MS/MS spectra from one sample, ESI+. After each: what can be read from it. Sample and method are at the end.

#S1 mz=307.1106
mz 69.045, height 4, id C3H5N2+ / mz 91.054, height 49, id C7H7+ / mz 143.063, height 27, id C6H11N2S+ / mz 189.069, height 88, id C7H13N2O2S+ /
mz 307.111, height 100, id precursor
-> C15H19N2O3S+; most likely C15H18N2O3S as [M+H]+. No structure assigned. Elutes at 6.8 min.

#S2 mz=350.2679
mz 72.044, height 32, id C3H6NO+ / mz 81.070, height 17, id C6H9+ / mz 93.070, height 28, id C7H9+ / mz 95.086, height 19, id C7H11+ /
mz 107.085, height 26, id C8H11+ / mz 109.101, height 11, id C8H13+ / mz 119.085, height 40, id C9H11+ / mz 125.059, height 21, id C7H9O2+ /
mz 133.101, height 27, id C10H13+ / mz 135.117, height 16, id C10H15+ / mz 142.086, height 15, id C7H12NO2+ / mz 145.102, height 13, id C11H13+ /
mz 161.096, height 11, id C11H13O+ / mz 175.148, height 11, id C13H19+ / mz 187.148, height 20, id C14H19+ / mz 245.190, height 8, id C17H25O+ /
mz 332.258, height 26, id C21H34NO2+ (loss of H2O) / mz 350.269, height 100, id precursor
-> C21H36NO3+; most likely C21H35NO3 as [M+H]+. No structure assigned. Elutes at 10.1 min.

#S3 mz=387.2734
mz 69.070, height 3 / mz 81.070, height 7, id C6H9+ / mz 93.069, height 12, id C7H9+ / mz 139.112, height 43, id C9H15O+ /
mz 157.123, height 100, id C9H17O2+ / mz 173.117, height 13, id C9H17O3+ / mz 213.149, height 17, id C12H21O3+ / mz 273.169, height 14, id C14H25O5+ /
mz 387.276, height 8, id precursor
-> Ion C21H39O6+; neutral C21H38O6, RDBE 3; structure open. Elutes at 11.2 min.

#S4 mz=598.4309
mz 99.081, height 5, id C6H11O+ / mz 121.102, height 7, id C9H13+ / mz 184.169, height 26, id C11H22NO+ / mz 212.164, height 100, id C12H22NO2+ /
mz 286.201, height 5, id C15H28NO4+ / mz 580.418, height 19, id C33H58NO7+ (loss of H2O) / mz 598.430, height 38, id precursor
-> C33H60NO8+ fits the precursor and fragments; [M+H]+ of C33H59NO8. Structure not assigned. Elutes at 13.1 min.

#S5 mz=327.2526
mz 69.070, height 3 / mz 81.070, height 9, id C6H9+ / mz 93.070, height 9, id C7H9+ / mz 99.080, height 11, id C6H11O+ /
mz 157.122, height 100, id C9H17O2+ / mz 327.253, height 10, id precursor
-> Ion formula C19H35O4+; adduct and structure open. Elutes at 14.2 min.

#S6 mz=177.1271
mz 91.054, height 36, id C7H7+ (loss of C5H10O) / mz 103.054, height 4, id C8H7+ (loss of C4H10O) / mz 105.070, height 26, id C8H9+ (loss of C4H8O) / mz 107.050, height 4, id C7H7O+ (loss of C5H10) /
mz 115.055, height 4, id C9H7+ (loss of C3H10O) / mz 117.070, height 10, id C9H9+ (loss of C3H8O) / mz 119.085, height 45, id C9H11+ (loss of C3H6O) / mz 122.072, height 13, id C8H10O+• /
mz 129.070, height 4, id C10H9+ (loss of C2H8O) / mz 133.101, height 12, id C10H13+ (loss of C2H4O) / mz 137.096, height 24, id C9H13O+ (loss of C3H4) / mz 147.081, height 6 /
mz 161.097, height 8, id C11H13O+ (loss of CH4) / mz 177.127, height 100, id precursor
-> Ion formula C12H17O+; adduct and structure open. Elutes at 15.0 min.

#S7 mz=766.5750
mz 86.096, height 5, id C5H12N+ / mz 125.000, height 3 / mz 167.994, height 12 / mz 184.073, height 100, id C5H15NO4P+ /
mz 764.386, height 7 / mz 766.572, height 20, id precursor
-> ether phosphatidylcholine; PC O-36:5; C44H80NO7P; [M+H]+. Elutes at 17.1 min.

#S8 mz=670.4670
mz 81.071, height 5, id C6H9+ / mz 83.086, height 5, id C6H11+ / mz 95.086, height 8, id C7H11+ / mz 119.086, height 100, id C9H11+ /
mz 129.055, height 9, id C6H9O3+ / mz 135.081, height 18, id C9H11O+ / mz 385.296, height 25, id C22H41O5+ / mz 501.357, height 9, id C31H49O5+ /
mz 519.367, height 32, id C31H51O6+ / mz 653.442, height 22, id C40H61O7+ (loss of NH3)
-> Tentative composition C40H64NO7+. Elutes at 19.1 min.

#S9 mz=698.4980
mz 83.049, height 1 / mz 91.054, height 4 / mz 107.085, height 1 / mz 111.044, height 4 /
mz 119.085, height 100, id C9H11+ / mz 120.089, height 10 / mz 129.054, height 5, id C6H9O3+ / mz 133.065, height 2 /
mz 135.080, height 4 / mz 547.397, height 1 / mz 681.470, height 17, id C42H65O7+ (loss of NH3)
-> Tentative composition C42H68NO7+. Elutes at 20.1 min.

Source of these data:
Organism or sample type: Mus musculus
Acquired on: impact II
Preparation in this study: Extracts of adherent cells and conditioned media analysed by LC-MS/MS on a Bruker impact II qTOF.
Sample metadata: material: conditioned medium; strain: RAW264.7; treatment: unexposed control; time: 3 h post exposure
Title: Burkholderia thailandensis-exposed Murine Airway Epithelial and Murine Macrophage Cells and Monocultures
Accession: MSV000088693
